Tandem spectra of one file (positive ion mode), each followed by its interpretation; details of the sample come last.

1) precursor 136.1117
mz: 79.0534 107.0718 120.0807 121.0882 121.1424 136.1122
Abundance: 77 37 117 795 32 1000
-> Composition C9H14N+; not identified further. Retention time: 17.3 min.
Annotated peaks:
m/z 136.1122 precursor
m/z 121.0882 C8H11N+•
m/z 120.0807 C8H10N+
m/z 79.0534 C6H7+

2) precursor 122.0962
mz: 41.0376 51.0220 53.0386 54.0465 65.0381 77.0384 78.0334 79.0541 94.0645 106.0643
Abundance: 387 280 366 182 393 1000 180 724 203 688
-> Likely formula C8H11N ([M+H]+, ion C8H12N+). Likely class: Pyridines and derivatives. Retention time: 17.6 min.
Ranked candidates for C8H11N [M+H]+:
2,4,6-Trimethylpyridine, Cc1cc(C)nc(C)c1, p=0.28
2,3,6-trimethylpyridine, Cc1ccc(C)c(C)n1, p=0.06
2,3,5-Trimethylpyridine, Cc1cnc(C)c(C)c1, p=0.04
none of these, p=0.62
Annotated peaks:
m/z 106.0643 C7H8N+
m/z 94.0645 C6H8N+
m/z 79.0541 C6H7+
m/z 78.0334 C5H4N+
m/z 77.0384 C6H5+
m/z 65.0381 C5H5+
m/z 53.0386 C4H5+
m/z 51.0220 C4H3+
m/z 41.0376 C3H5+

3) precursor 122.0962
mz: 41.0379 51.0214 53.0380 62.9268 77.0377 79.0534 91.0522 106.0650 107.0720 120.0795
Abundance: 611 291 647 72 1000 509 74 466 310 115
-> Composition C8H12N+; not identified further. Retention time: 17.4 min.
Annotated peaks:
m/z 107.0720 C7H9N+•
m/z 106.0650 C7H8N+
m/z 79.0534 C6H7+
m/z 77.0377 C6H5+
m/z 53.0380 C4H5+
m/z 41.0379 C3H5+

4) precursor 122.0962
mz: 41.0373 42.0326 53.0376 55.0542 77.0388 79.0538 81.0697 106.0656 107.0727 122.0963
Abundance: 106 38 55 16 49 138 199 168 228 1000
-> Composition C8H12N+; not identified further. Likely class: Pyridines and derivatives. Retention time: 17.4 min.
Annotated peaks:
m/z 122.0963 precursor
m/z 107.0727 C7H9N+•
m/z 106.0656 C7H8N+
m/z 81.0697 C6H9+
m/z 79.0538 C6H7+
m/z 77.0388 C6H5+
m/z 55.0542 C4H7+
m/z 53.0376 C4H5+
m/z 42.0326 C2H4N+

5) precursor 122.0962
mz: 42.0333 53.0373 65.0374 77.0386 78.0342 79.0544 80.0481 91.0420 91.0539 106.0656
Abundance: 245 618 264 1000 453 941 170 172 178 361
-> Composition C8H12N+; not identified further. Likely class: Pyridines and derivatives. Retention time: 17.4 min.
Annotated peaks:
m/z 106.0656 C7H8N+
m/z 91.0539 C7H7+
m/z 79.0544 C6H7+
m/z 78.0342 C5H4N+
m/z 77.0386 C6H5+
m/z 65.0374 C5H5+
m/z 42.0333 C2H4N+

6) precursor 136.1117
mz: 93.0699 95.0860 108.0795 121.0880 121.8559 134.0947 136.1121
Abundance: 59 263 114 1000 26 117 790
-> Composition C9H14N+; not identified further. Retention time: 17.6 min.
Annotated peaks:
m/z 136.1121 precursor
m/z 121.0880 C8H11N+•
m/z 108.0795 C7H10N+
m/z 95.0860 C7H11+
m/z 93.0699 C7H9+

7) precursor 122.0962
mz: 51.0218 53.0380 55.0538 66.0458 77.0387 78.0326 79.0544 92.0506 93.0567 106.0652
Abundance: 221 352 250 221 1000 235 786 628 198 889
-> Likely formula C8H11N ([M+H]+, ion C8H12N+). Likely class: Pyridines and derivatives. Retention time: 17.5 min.
Ranked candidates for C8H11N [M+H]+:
2,4,6-Trimethylpyridine, Cc1cc(C)nc(C)c1, p=0.28
2,3,6-trimethylpyridine, Cc1ccc(C)c(C)n1, p=0.06
2,3,5-Trimethylpyridine, Cc1cnc(C)c(C)c1, p=0.04
none of these, p=0.62
Annotated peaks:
m/z 106.0652 C7H8N+
m/z 79.0544 C6H7+
m/z 78.0326 C5H4N+
m/z 77.0387 C6H5+
m/z 55.0538 C4H7+
m/z 53.0380 C4H5+
m/z 51.0218 C4H3+

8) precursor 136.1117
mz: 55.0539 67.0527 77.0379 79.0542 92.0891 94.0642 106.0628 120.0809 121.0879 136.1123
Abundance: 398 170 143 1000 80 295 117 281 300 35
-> Composition C9H14N+; not identified further. Likely class: Pyridines and derivatives. Retention time: 17.3 min.
Annotated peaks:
m/z 136.1123 precursor
m/z 121.0879 C8H11N+•
m/z 120.0809 C8H10N+
m/z 94.0642 C6H8N+
m/z 79.0542 C6H7+
m/z 77.0379 C6H5+
m/z 55.0539 C4H7+

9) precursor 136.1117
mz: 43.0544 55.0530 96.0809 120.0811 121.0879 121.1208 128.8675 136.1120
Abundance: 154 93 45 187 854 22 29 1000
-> Composition C9H14N+; not identified further. Retention time: 17.3 min.
Annotated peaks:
m/z 136.1120 precursor
m/z 121.0879 C8H11N+•
m/z 120.0811 C8H10N+
m/z 96.0809 C6H10N+
m/z 55.0530 C4H7+
m/z 43.0544 C3H7+

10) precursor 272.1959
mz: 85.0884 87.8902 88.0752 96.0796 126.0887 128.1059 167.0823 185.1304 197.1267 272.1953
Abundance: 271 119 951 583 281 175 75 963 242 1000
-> No confident match or formula. Retention time: 17.4 min.

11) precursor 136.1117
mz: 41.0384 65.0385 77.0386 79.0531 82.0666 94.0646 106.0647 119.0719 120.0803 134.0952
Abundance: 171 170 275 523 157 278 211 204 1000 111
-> Composition C9H14N+; not identified further. Retention time: 17.5 min.
Annotated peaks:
m/z 120.0803 C8H10N+
m/z 106.0647 C7H8N+
m/z 94.0646 C6H8N+
m/z 79.0531 C6H7+
m/z 77.0386 C6H5+
m/z 65.0385 C5H5+
m/z 41.0384 C3H5+

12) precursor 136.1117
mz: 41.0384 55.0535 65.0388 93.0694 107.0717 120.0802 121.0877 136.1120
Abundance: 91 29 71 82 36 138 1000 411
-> Composition C9H14N+; not identified further. Retention time: 17.5 min.
Annotated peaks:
m/z 136.1120 precursor
m/z 121.0877 C8H11N+•
m/z 120.0802 C8H10N+
m/z 93.0694 C7H9+
m/z 65.0388 C5H5+
m/z 41.0384 C3H5+

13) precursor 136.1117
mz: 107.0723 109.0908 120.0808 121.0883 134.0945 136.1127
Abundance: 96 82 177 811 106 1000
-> Composition C9H14N+; not identified further. Retention time: 17.5 min.
Annotated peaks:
m/z 136.1127 precursor
m/z 121.0883 C8H11N+•
m/z 120.0808 C8H10N+
m/z 107.0723 C7H9N+•

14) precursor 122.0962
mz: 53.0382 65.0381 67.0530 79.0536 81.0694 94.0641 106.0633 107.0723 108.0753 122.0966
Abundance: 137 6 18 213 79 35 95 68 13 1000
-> Composition C8H12N+; not identified further. Likely class: Pyridines and derivatives. Retention time: 17.6 min.
Annotated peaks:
m/z 122.0966 precursor
m/z 107.0723 C7H9N+•
m/z 94.0641 C6H8N+
m/z 81.0694 C6H9+
m/z 79.0536 C6H7+
m/z 67.0530 C5H7+
m/z 53.0382 C4H5+

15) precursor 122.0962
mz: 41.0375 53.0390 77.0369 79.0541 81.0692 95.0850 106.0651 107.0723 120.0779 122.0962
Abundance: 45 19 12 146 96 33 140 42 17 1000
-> Composition C8H12N+; not identified further. Retention time: 17.4 min.
Annotated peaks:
m/z 122.0962 precursor
m/z 107.0723 C7H9N+•
m/z 106.0651 C7H8N+
m/z 95.0850 C7H11+
m/z 81.0692 C6H9+
m/z 79.0541 C6H7+
m/z 53.0390 C4H5+
m/z 41.0375 C3H5+

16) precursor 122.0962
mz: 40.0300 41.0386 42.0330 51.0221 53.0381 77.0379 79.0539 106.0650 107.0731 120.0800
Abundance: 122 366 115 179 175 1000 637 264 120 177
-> Likely formula C8H11N ([M+H]+, ion C8H12N+). Likely class: Pyridines and derivatives. Retention time: 17.6 min.
Ranked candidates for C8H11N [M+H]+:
2,4,6-Trimethylpyridine, Cc1cc(C)nc(C)c1, p=0.28
2,3,6-trimethylpyridine, Cc1ccc(C)c(C)n1, p=0.06
2,3,5-Trimethylpyridine, Cc1cnc(C)c(C)c1, p=0.04
none of these, p=0.62
Annotated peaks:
m/z 107.0731 C7H9N+•
m/z 106.0650 C7H8N+
m/z 79.0539 C6H7+
m/z 77.0379 C6H5+
m/z 53.0381 C4H5+
m/z 51.0221 C4H3+
m/z 42.0330 C2H4N+
m/z 41.0386 C3H5+

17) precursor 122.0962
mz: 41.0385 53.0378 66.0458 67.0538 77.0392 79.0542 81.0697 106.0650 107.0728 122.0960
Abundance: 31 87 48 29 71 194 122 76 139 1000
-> Composition C8H12N+; not identified further. Likely class: Pyridines and derivatives. Retention time: 17.3 min.
Annotated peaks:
m/z 122.0960 precursor
m/z 107.0728 C7H9N+•
m/z 106.0650 C7H8N+
m/z 81.0697 C6H9+
m/z 79.0542 C6H7+
m/z 77.0392 C6H5+
m/z 67.0538 C5H7+
m/z 53.0378 C4H5+
m/z 41.0385 C3H5+

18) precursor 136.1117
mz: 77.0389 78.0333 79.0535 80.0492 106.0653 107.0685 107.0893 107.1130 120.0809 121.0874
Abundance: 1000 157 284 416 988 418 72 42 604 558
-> Composition C9H14N+; not identified further. Retention time: 17.6 min.
Annotated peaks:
m/z 121.0874 C8H11N+•
m/z 120.0809 C8H10N+
m/z 106.0653 C7H8N+
m/z 80.0492 C5H6N+
m/z 79.0535 C6H7+
m/z 78.0333 C5H4N+
m/z 77.0389 C6H5+

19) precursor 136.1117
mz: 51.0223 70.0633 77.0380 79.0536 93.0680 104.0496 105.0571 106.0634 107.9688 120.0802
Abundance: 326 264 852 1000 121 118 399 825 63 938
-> Composition C9H14N+; not identified further. Retention time: 17.3 min.
Annotated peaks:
m/z 120.0802 C8H10N+
m/z 79.0536 C6H7+
m/z 77.0380 C6H5+
m/z 51.0223 C4H3+

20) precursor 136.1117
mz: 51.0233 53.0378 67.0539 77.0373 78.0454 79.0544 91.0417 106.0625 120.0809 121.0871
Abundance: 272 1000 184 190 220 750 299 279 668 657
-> Composition C9H14N+; not identified further. Retention time: 17.5 min.
Annotated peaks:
m/z 120.0809 C8H10N+
m/z 79.0544 C6H7+
m/z 78.0454 C6H6+•
m/z 77.0373 C6H5+
m/z 67.0539 C5H7+
m/z 53.0378 C4H5+
m/z 51.0233 C4H3+

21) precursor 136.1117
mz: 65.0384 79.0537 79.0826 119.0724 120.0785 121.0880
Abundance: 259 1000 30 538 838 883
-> Composition C9H14N+; not identified further. Retention time: 17.4 min.
Annotated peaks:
m/z 121.0880 C8H11N+•
m/z 79.0537 C6H7+
m/z 65.0384 C5H5+

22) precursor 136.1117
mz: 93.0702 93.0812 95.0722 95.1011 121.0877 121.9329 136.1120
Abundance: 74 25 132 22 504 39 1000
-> Composition C9H14N+; not identified further. Retention time: 17.3 min.
Annotated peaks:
m/z 136.1120 precursor
m/z 121.0877 C8H11N+•
m/z 93.0702 C7H9+

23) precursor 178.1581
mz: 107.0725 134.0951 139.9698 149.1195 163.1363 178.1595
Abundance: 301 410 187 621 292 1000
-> Likely formula C12H19N ([M+H]+, ion C12H20N+). Retention time: 17.3 min.
Ranked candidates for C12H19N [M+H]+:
5-ethyl-N-methyl-2-propan-2-ylaniline, CCc1ccc(C(C)C)c(NC)c1, p=0.06
4-methyl-2,6-dipropylpyridine, CCCc1cc(C)cc(CCC)n1, p=0.04
none of these, p=0.90
Annotated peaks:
m/z 178.1595 precursor
m/z 163.1363 C11H17N+•
m/z 149.1195 C10H15N+•
m/z 134.0951 C9H12N+
m/z 107.0725 C7H9N+•

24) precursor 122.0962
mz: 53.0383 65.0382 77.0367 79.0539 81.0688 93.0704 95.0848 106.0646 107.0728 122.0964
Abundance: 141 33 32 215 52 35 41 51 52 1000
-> Composition C8H12N+; not identified further. Likely class: Pyridines and derivatives. Retention time: 17.4 min.
Annotated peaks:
m/z 122.0964 precursor
m/z 107.0728 C7H9N+•
m/z 106.0646 C7H8N+
m/z 95.0848 C7H11+
m/z 93.0704 C7H9+
m/z 81.0688 C6H9+
m/z 79.0539 C6H7+
m/z 65.0382 C5H5+
m/z 53.0383 C4H5+

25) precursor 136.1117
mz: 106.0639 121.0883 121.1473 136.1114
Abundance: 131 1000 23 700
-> Composition C9H14N+; not identified further. Retention time: 17.4 min.
Annotated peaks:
m/z 136.1114 precursor
m/z 121.0883 C8H11N+•
m/z 106.0639 C7H8N+

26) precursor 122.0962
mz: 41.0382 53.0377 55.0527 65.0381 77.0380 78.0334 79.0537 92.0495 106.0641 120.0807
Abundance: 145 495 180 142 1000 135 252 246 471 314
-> Likely formula C8H11N ([M+H]+, ion C8H12N+). Likely class: Pyridines and derivatives. Retention time: 17.4 min.
Ranked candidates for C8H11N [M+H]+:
2,4,6-Trimethylpyridine, Cc1cc(C)nc(C)c1, p=0.28
2,3,6-trimethylpyridine, Cc1ccc(C)c(C)n1, p=0.06
2,3,5-Trimethylpyridine, Cc1cnc(C)c(C)c1, p=0.04
none of these, p=0.62
Annotated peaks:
m/z 106.0641 C7H8N+
m/z 92.0495 C6H6N+
m/z 79.0537 C6H7+
m/z 78.0334 C5H4N+
m/z 77.0380 C6H5+
m/z 65.0381 C5H5+
m/z 53.0377 C4H5+
m/z 41.0382 C3H5+

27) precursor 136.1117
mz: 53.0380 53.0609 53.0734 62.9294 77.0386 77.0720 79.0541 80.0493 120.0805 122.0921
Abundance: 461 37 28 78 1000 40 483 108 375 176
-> Composition C9H14N+; not identified further. Retention time: 17.4 min.
Annotated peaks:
m/z 120.0805 C8H10N+
m/z 80.0493 C5H6N+
m/z 79.0541 C6H7+
m/z 77.0386 C6H5+
m/z 53.0380 C4H5+

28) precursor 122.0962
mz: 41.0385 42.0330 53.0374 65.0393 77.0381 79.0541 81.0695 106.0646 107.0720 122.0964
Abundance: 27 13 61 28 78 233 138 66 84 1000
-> Composition C8H12N+; not identified further. Likely class: Pyridines and derivatives. Retention time: 17.6 min.
Annotated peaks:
m/z 122.0964 precursor
m/z 107.0720 C7H9N+•
m/z 106.0646 C7H8N+
m/z 81.0695 C6H9+
m/z 79.0541 C6H7+
m/z 77.0381 C6H5+
m/z 65.0393 C5H5+
m/z 53.0374 C4H5+
m/z 42.0330 C2H4N+
m/z 41.0385 C3H5+

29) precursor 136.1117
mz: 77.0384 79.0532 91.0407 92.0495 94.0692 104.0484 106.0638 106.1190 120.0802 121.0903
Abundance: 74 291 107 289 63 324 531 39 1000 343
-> Composition C9H14N+; not identified further. Retention time: 17.5 min.
Annotated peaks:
m/z 120.0802 C8H10N+
m/z 106.0638 C7H8N+
m/z 92.0495 C6H6N+
m/z 79.0532 C6H7+
m/z 77.0384 C6H5+

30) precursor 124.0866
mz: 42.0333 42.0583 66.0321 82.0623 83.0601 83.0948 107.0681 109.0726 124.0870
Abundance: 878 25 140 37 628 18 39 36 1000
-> Composition C6H10N3+; not identified further. Retention time: 17.4 min.
Annotated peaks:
m/z 124.0870 precursor
m/z 83.0601 C4H7N2+
m/z 42.0333 C2H4N+

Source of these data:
Organism or sample type: Aspergillus section Flavi
Instrument: Agilent Quadrupole Time-of-Flight LC/MS
Sample metadata: medium: Czapek yeast agar (CYA); time: 7 days; extract: isopropanol:ethyl acetate (1:3) with 1% formic acid; material: agar culture plugs
Data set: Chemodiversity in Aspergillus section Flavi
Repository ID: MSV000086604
